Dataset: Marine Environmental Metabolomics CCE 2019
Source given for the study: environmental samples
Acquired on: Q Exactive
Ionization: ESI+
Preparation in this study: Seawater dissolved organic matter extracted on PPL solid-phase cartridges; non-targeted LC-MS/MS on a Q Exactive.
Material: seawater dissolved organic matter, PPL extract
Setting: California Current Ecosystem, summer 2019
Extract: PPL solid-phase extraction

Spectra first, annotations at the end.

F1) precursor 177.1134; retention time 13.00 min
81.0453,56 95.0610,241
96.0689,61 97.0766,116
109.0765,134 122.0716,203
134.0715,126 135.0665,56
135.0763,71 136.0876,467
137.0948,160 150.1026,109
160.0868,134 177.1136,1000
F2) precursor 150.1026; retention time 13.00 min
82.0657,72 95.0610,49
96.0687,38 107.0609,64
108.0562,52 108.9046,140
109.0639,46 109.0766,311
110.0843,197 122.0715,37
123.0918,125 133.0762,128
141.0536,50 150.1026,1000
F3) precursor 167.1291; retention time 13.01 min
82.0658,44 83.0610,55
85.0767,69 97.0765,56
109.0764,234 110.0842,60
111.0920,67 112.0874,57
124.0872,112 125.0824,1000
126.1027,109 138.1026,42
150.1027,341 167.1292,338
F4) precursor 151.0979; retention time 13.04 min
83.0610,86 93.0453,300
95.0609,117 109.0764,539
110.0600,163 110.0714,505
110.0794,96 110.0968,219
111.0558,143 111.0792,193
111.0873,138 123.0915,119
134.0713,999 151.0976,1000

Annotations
F1 (177.1134): Ion formula C9H13N4+; adduct and structure open.
Annotated peaks: 81.0453 = C4H5N2+ loss of C5H8N2; 95.0610 = C5H7N2+ loss of C4H6N2; 97.0766 = C5H9N2+ loss of C4H4N2; 109.0765 = C6H9N2+ loss of C3H4N2; 122.0716 = C6H8N3+ loss of C3H5N; 134.0715 = C7H8N3+ loss of C2H5N; 135.0665 = C6H7N4+ loss of C3H6; 136.0876 = C7H10N3+ loss of C2H3N; 137.0948 = C7H11N3+•; 150.1026 = C8H12N3+ loss of HCN; 160.0868 = C9H10N3+ loss of NH3; 177.1136 = precursor
F2 (150.1026): Ion formula C8H12N3+; adduct and structure open.
Annotated peaks: 82.0657 = C5H8N+ loss of C3H4N2; 95.0610 = C5H7N2+ loss of C3H5N; 107.0609 = C6H7N2+ loss of C2H5N; 108.0562 = C5H6N3+ loss of C3H6; 109.0639 = C5H7N3+•; 109.0766 = C6H9N2+ loss of C2H3N; 122.0715 = C6H8N3+ loss of C2H4; 123.0918 = C7H11N2+ loss of HCN; 133.0762 = C8H9N2+ loss of NH3; 150.1026 = precursor
F3 (167.1291): Likely formula C8H14N4 ([M+H]+, ion C8H15N4+).
Annotated peaks: 82.0658 = C5H8N+ loss of C3H7N3; 83.0610 = C4H7N2+ loss of C4H8N2; 85.0767 = C4H9N2+ loss of C4H6N2; 97.0765 = C5H9N2+ loss of C3H6N2; 109.0764 = C6H9N2+ loss of C2H6N2; 111.0920 = C6H11N2+ loss of C2H4N2; 112.0874 = C5H10N3+ loss of C3H5N; 124.0872 = C6H10N3+ loss of C2H5N; 125.0824 = C5H9N4+ loss of C3H6; 126.1027 = C6H12N3+ loss of C2H3N; 138.1026 = C7H12N3+ loss of CH3N; 150.1027 = C8H12N3+ loss of NH3; 167.1292 = precursor
F4 (151.0979): Ion formula C7H11N4+; adduct and structure open.
Annotated peaks: 83.0610 = C4H7N2+ loss of C3H4N2; 93.0453 = C5H5N2+ loss of C2H6N2; 95.0609 = C5H7N2+ loss of C2H4N2; 109.0764 = C6H9N2+ loss of CH2N2; 110.0600 = C4H6N4+•; 110.0714 = C5H8N3+ loss of C2H3N; 134.0713 = C7H8N3+ loss of NH3; 151.0976 = precursor
